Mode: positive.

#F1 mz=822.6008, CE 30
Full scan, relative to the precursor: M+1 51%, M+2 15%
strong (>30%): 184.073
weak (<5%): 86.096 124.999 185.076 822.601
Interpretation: Best ion formula, uncertain: C47H85NO8P+. It comes off at 12.5 min.
Annotated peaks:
184.073: C5H15NO4P+
822.601: C47H85NO8P+ precursor

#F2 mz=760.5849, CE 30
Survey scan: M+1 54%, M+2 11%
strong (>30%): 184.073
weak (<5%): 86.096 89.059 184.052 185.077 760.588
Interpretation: Fragments are those of a phosphatidylcholine. Mass fits PC 34:1, C42H82NO8P, as [M+H]+. It comes off at 12.5 min.
Annotated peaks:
184.073: C5H15NO4P+
760.588: C42H83NO8P+ precursor

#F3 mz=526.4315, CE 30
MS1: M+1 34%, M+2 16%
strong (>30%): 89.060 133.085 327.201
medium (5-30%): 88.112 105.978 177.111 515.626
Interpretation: Ion formula C27H60NO8+; adduct and structure open. Class: Organooxygen compounds. It comes off at 12.5 min.
Annotated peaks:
327.201: C14H31O8+

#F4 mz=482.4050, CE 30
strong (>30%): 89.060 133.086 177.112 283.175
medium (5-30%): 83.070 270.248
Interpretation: C25H56NO7+; most likely C25H52O7 as [M+NH4]+. No structure assigned. Class: Organooxygen compounds. It comes off at 12.5 min.
Annotated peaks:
283.175: C12H27O7+
Ranked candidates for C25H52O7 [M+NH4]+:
CCCCCCCCCCCCCOCCOCCOCCOCCOCCOCCO 0.28
CCCCCCCCCCCC(C)OCCOCCOCCOCCOCCOCCO (in silico) 0.06
not listed 0.66

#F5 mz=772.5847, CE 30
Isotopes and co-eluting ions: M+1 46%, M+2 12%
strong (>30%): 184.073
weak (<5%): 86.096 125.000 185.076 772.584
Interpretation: C43H83NO8P+; most likely C43H82NO8P as [M+H]+. No structure assigned. Class: Glycerophospholipids. It comes off at 12.5 min.
Annotated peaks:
184.073: C5H15NO4P+
772.584: C43H83NO8P+ precursor

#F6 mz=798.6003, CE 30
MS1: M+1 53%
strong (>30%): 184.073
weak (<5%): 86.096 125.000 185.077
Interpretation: Best ion formula, uncertain: C45H85NO8P+. It comes off at 12.5 min.
Annotated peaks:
184.073: C5H15NO4P+

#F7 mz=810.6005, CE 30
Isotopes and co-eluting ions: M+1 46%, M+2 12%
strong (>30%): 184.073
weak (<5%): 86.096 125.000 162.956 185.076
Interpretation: [M+H]+ of PC 38:4, C46H84NO8P (rule-based lipid annotation). Only the total of carbons and double bonds is known. It comes off at 12.5 min.
Annotated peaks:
184.073: C5H15NO4P+

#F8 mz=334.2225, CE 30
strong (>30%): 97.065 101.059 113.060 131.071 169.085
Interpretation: Ion formula C16H32NO6+; adduct and structure open. It comes off at 12.5 min.
Annotated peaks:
97.065: C6H9O+
101.059: C5H9O2+
113.060: C6H9O2+
131.071: C6H11O3+

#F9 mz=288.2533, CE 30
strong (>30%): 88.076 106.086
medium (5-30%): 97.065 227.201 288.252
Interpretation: Lauryl diethanolamide, CCCCCCCCCCCC(=O)N(CCO)CCO or a close isomer (C16H33NO3, [M+H]+). Class: Fatty Acyls. It comes off at 12.5 min.
Annotated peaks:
88.076: C4H10NO+
97.065: C6H9O+
106.086: C4H12NO2+
227.201: C14H27O2+ (loss of C2H7NO)
288.252: C16H34NO3+ precursor
Ranked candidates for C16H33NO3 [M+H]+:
Lauryl diethanolamide, CCCCCCCCCCCC(=O)N(CCO)CCO 0.16
not listed 0.84

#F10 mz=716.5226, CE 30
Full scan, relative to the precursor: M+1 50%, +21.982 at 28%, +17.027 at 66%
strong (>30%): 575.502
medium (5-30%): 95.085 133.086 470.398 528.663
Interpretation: Lipid: PE 34:2 (C39H74NO8P, [M+H]+). It comes off at 12.6 min.
Annotated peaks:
95.085: C7H11+
575.502: C37H67O4+

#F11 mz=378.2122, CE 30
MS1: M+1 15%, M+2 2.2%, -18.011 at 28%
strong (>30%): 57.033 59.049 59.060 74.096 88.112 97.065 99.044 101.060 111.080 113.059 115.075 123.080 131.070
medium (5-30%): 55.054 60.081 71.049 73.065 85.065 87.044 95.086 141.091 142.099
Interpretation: Best ion formula, uncertain: C17H32NO8+. It comes off at 12.6 min.
Annotated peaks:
55.054: C4H7+
57.033: C3H5O+
59.049: C3H7O+
71.049: C4H7O+
73.065: C4H9O+
85.065: C5H9O+
87.044: C4H7O2+
95.086: C7H11+
97.065: C6H9O+
99.044: C5H7O2+
101.060: C5H9O2+
111.080: C7H11O+
113.059: C6H9O2+
115.075: C6H11O2+
123.080: C8H11O+
131.070: C6H11O3+
141.091: C8H13O2+

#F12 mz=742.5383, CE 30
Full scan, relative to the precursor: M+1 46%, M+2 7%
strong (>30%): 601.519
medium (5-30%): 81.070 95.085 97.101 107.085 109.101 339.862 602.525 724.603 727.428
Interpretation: [M+H]+ of PE 36:3, C41H76NO8P (rule-based lipid annotation). It comes off at 12.6 min.
Annotated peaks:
81.070: C6H9+
95.085: C7H11+
97.101: C7H13+
107.085: C8H11+
109.101: C8H13+
601.519: C39H69O4+

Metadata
Organism or sample type: Caenorhabditis elegans
Mass spectrometer: Thermo Orbitrap ID-X Tribrid
Study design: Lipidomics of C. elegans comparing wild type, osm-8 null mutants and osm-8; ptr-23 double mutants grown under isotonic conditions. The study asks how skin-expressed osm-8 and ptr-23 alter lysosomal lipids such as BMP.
This injection: medium: NGM plates with OP50, 51 mM NaCl; method: positive mode lipidomics, C18; material: whole worms (day 1 adults); genotype: osm-8(dr170) mutant; time: day 1 adult
Data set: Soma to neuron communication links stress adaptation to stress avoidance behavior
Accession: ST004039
